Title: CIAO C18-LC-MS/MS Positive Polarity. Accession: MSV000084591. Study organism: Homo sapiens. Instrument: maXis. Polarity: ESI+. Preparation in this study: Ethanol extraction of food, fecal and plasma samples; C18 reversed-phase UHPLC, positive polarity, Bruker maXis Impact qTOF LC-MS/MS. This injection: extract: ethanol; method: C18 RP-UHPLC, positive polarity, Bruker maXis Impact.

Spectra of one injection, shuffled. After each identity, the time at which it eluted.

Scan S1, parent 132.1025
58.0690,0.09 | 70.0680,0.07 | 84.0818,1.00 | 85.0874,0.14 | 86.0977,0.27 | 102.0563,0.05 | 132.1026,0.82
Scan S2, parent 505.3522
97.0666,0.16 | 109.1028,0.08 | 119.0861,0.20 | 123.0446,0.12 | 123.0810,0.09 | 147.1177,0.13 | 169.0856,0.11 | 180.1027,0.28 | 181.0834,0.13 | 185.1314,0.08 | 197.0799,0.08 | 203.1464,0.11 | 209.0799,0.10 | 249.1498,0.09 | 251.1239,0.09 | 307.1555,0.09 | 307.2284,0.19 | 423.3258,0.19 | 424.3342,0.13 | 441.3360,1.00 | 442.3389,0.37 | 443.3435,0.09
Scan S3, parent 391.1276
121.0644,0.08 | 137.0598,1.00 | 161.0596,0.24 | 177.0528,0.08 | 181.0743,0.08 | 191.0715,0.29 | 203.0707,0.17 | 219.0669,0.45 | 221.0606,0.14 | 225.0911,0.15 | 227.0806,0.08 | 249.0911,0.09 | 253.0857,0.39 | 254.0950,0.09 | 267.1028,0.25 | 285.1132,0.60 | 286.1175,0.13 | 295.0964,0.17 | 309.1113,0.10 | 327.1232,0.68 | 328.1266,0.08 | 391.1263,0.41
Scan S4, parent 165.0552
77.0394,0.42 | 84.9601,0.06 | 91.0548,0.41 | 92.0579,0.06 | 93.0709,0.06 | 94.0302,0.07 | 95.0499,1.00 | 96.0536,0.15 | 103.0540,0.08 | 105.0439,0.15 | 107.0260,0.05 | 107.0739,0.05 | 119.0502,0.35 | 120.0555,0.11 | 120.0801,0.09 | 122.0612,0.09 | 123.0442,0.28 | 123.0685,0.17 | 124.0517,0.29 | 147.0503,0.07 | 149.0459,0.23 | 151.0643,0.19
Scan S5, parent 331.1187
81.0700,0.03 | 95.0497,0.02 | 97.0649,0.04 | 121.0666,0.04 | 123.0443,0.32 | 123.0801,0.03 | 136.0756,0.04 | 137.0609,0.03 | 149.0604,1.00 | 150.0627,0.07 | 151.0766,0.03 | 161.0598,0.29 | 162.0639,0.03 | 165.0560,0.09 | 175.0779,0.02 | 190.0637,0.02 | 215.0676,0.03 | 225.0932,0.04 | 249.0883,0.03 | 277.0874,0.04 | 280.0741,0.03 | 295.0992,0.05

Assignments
S1 (132.1025): Ion C6H14NO2+, likely [M+H]+ of C6H13NO2; structure open. Retention 0.3 min.
Peak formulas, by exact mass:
- m/z 84.0818 C5H10N+ loss of CH4O2
- m/z 86.0977 C5H12N+ loss of CH2O2
- m/z 102.0563 C4H8NO2+ loss of C2H6
- m/z 132.1026 C6H14NO2+ (precursor)
Candidates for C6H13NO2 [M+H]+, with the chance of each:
- 0.11 4-(2-Hydroxyethyl)morpholine, OCCN1CCOCC1
- 0.89 none of these
S2 (505.3522): The ion is C30H49O6+. (p = 0.91). Retention 4.5 min.
Peak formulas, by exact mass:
- m/z 119.0861 C9H11+
- m/z 147.1177 C11H15+
- m/z 249.1498 C15H21O3+
- m/z 307.1555 C17H23O5+ loss of C13H26O
- m/z 307.2284 C19H31O3+ loss of C11H18O3
- m/z 423.3258 C29H43O2+ loss of CH6O4
- m/z 424.3342 C29H44O2+•
- m/z 441.3360 C29H45O3+ loss of CH2O2 + H2O
S3 (391.1276): Ion C20H20N2NaO5+, likely [M+Na]+ of C20H20N2O5; structure open. Class: Carboxylic acids and derivatives. Another ion of the same compound would help confirm this. (p = 0.92). Retention 4.3 min.
Peak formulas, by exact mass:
- m/z 121.0644 C8H9O+
- m/z 161.0596 C10H9O2+
- m/z 177.0528 C8H10NaO3+
- m/z 181.0743 C10H10N2Na+
- m/z 191.0715 C11H11O3+
- m/z 203.0707 C12H11O3+ loss of C8H9N2NaO2
- m/z 219.0669 C12H11O4+ loss of C8H9N2NaO
- m/z 221.0606 C15H9O2+ loss of C5H11N2NaO3
- m/z 225.0911 C15H13O2+ loss of C5H7N2NaO3
- m/z 227.0806 C11H12N2NaO2+ loss of C9H8O3
- m/z 254.0950 C17H13NNa+ loss of C3H7NO5
- m/z 267.1028 C17H15O3+ loss of C3H5N2NaO2
- m/z 285.1132 C17H17O4+ loss of C3H3N2NaO
- m/z 309.1113 C17H18NaO4+ loss of C3H2N2O
- m/z 391.1263 C20H20N2NaO5+ (precursor)
S4 (165.0552): The ion is C9H9O3+. Retention 0.3 min.
Peak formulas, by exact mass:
- m/z 77.0394 C6H5+ loss of C3H4O3
- m/z 91.0548 C7H7+ loss of C2H2O3
- m/z 93.0709 C7H9+ loss of C2O3
- m/z 95.0499 C6H7O+ loss of C3H2O2
- m/z 103.0540 C8H7+ loss of CH2O3
- m/z 119.0502 C8H7O+ loss of CH2O2
- m/z 124.0517 C7H8O2+•
S5 (331.1187): Ion C18H19O6+, likely [M+H]+ of C18H18O6; structure open. Class: Furanoid lignans. (p = 0.94). Retention 3.7 min.
Peak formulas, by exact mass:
- m/z 149.0604 C9H9O2+ loss of C9H10O4
- m/z 161.0598 C10H9O2+ loss of C8H10O4
- m/z 165.0560 C9H9O3+ loss of C9H10O3
- m/z 225.0932 C15H13O2+ loss of C3H6O4
- m/z 295.0992 C18H15O4+ loss of 2 H2O
Candidates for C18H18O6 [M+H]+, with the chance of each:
- 0.13 3,4-bis[(3,4-dihydroxyphenyl)methyl]oxolan-2-one, O=C1OCC(Cc2ccc(O)c(O)c2)C1Cc1ccc(O)c(O)c1
- 0.06 O=C1OCC(Cc2cc(O)cc(O)c2)C1Cc1cc(O)cc(O)c1 (in silico)
- 0.81 none of these
